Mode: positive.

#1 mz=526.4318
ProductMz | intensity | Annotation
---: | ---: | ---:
57.071 | 13 | C4H9+
69.070 | 3 | 
74.097 | 100 | 
75.100 | 4 | 
81.070 | 4 | 
89.060 | 46 | 
95.086 | 4 | C7H11+
104.071 | 3 | 
105.070 | 9 | C8H9+
107.086 | 3 | 
109.101 | 4 | C8H13+
121.101 | 3 | 
123.117 | 3 | 
133.086 | 23 | 
147.117 | 3 | 
177.112 | 4 | 
327.198 | 4 | 
407.224 | 3 | 
What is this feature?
Composition C27H60NO8+; not identified further. Class: Organooxygen compounds. Estimated probability 0.91. tR 10.0 min.

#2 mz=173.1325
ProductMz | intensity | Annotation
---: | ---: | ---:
57.034 | 7 | 
57.071 | 4 | 
91.055 | 2 | 
104.071 | 3 | 
105.070 | 2 | 
117.070 | 3 | 
118.065 | 3 | 
119.086 | 3 | 
131.086 | 100 | C10H11+
131.930 | 2 | 
132.081 | 9 | 
132.089 | 10 | 
145.089 | 2 | 
146.081 | 4 | 
148.097 | 5 | 
149.940 | 5 | 
159.104 | 3 | 
173.133 | 66 | C13H17+ precursor
Best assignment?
Composition C13H17+; not identified further. Estimated probability 0.97. tR 10.0 min.

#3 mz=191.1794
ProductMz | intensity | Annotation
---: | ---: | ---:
57.070 | 7 | C4H9+
69.070 | 24 | C5H9+
79.055 | 8 | C6H7+
81.070 | 13 | C6H9+
83.086 | 17 | C6H11+
93.070 | 24 | C7H9+
95.086 | 44 | C7H11+
105.070 | 7 | C8H9+
107.086 | 35 | C8H11+
109.101 | 46 | C8H13+
119.086 | 6 | C9H11+
121.101 | 47 | 
135.044 | 13 | 
135.117 | 67 | C10H15+
136.120 | 8 | 
147.116 | 9 | C11H15+
149.132 | 31 | C11H17+
191.179 | 100 | C14H23+ precursor
Annotation?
Composition C14H23+; not identified further. Estimated probability 1.00. tR 10.1 min.

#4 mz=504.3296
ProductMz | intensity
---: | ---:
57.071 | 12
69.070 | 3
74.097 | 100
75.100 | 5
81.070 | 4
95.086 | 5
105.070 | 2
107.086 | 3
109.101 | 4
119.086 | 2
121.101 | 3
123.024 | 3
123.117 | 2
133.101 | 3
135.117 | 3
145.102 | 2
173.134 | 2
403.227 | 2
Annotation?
Unassigned. tR 10.1 min.

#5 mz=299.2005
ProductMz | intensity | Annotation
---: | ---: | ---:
69.071 | 2 | C5H9+
95.086 | 2 | C7H11+
109.101 | 4 | C8H13+
131.086 | 3 | C10H11+
133.101 | 10 | 
145.101 | 1 | C11H13+
147.117 | 2 | C11H15+
159.117 | 3 | C12H15+
161.060 | 3 | C10H9O2+
173.132 | 9 | C13H17+
175.075 | 2 | C11H11O2+
185.132 | 2 | C14H17+
211.148 | 2 | C16H19+
215.107 | 3 | C14H15O2+
253.195 | 4 | C19H25+
255.211 | 2 | C19H27+
284.177 | 3 | C19H24O2+•
299.200 | 100 | C20H27O2+ precursor
Annotation?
Composition C20H27O2+; not identified further. Possibly formed in the source. Estimated probability 1.00. tR 10.1 min.

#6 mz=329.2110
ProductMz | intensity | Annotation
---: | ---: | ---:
69.070 | 3 | 
81.070 | 4 | C6H9+
95.086 | 4 | C7H11+
107.086 | 4 | C8H11+
109.101 | 7 | C8H13+
133.101 | 3 | 
147.080 | 9 | C10H11O+
149.096 | 35 | C10H13O+
171.080 | 10 | C12H11O+
187.112 | 100 | C13H15O+
188.115 | 15 | 
199.112 | 7 | C14H15O+
213.127 | 10 | C15H17O+
227.143 | 11 | C16H19O+
269.190 | 11 | C19H25O+
271.205 | 9 | C19H27O+
299.200 | 13 | C20H27O2+
329.211 | 6 | C21H29O3+ precursor
Best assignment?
Ion C21H29O3+, likely [M+H]+ of C21H28O3; structure open. Class: Prenol lipids. Estimated probability 0.91. tR 10.1 min.
Ranked candidates for C21H28O3 [M+H]+: 29% methyl 7-oxodehydroabietate, COC(=O)C1(C)CCCC2(C)c3ccc(C(C)C)cc3C(=O)CC12 | 10% COC(=O)C1(C)CCCC2(C)c3cc(O)c(C(C)C)cc3C=CC12 | 8% C=C(C)c1cc(O)cc2c1CCC1C(C)(C(=O)OC)CCCC21C | 53% something else

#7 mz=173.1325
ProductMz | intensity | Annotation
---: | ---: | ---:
57.034 | 9 | 
57.071 | 4 | 
90.904 | 3 | 
91.055 | 3 | 
117.070 | 3 | 
118.065 | 4 | 
131.086 | 100 | C10H11+
131.930 | 4 | 
132.081 | 12 | 
132.089 | 9 | 
133.929 | 3 | 
145.088 | 3 | 
146.081 | 5 | 
148.097 | 6 | 
149.941 | 5 | 
151.939 | 4 | 
159.104 | 4 | 
173.132 | 73 | C13H17+ precursor
Annotation?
Composition C13H17+; not identified further. Estimated probability 0.97. tR 10.1 min.
Ranked candidates for C13H18O [M+H-H2O]+: 9% 4-(4-propan-2-ylphenyl)but-3-en-2-ol, CC(O)C=Cc1ccc(C(C)C)cc1 | 5% 2-methyl-3-(4-propan-2-ylphenyl)prop-2-en-1-ol, CC(=Cc1ccc(C(C)C)cc1)CO | 86% something else

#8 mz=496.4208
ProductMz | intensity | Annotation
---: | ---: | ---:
57.071 | 27 | C4H9+
69.071 | 3 | 
71.086 | 18 | C5H11+
73.065 | 3 | 
74.097 | 89 | 
75.100 | 3 | 
85.102 | 12 | C6H13+
87.045 | 3 | 
89.060 | 100 | 
90.063 | 5 | 
90.977 | 8 | 
133.086 | 42 | 
158.964 | 5 | 
177.112 | 10 | 
226.951 | 3 | 
283.175 | 7 | 
361.175 | 4 | 
383.156 | 4 | 
Identity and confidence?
Composition C26H58NO7+; not identified further. Class: Organooxygen compounds. Estimated probability 0.96. tR 10.2 min.

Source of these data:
Source given for the study: environmental samples
MS platform: Q Exactive HF
Preparation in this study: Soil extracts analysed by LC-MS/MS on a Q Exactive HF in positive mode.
Method: positive mode LC-MS/MS, Q Exactive HF
Material: forest soil
Setting: forest
Study: Tuebingen Forest Soil Meta-Metabolome
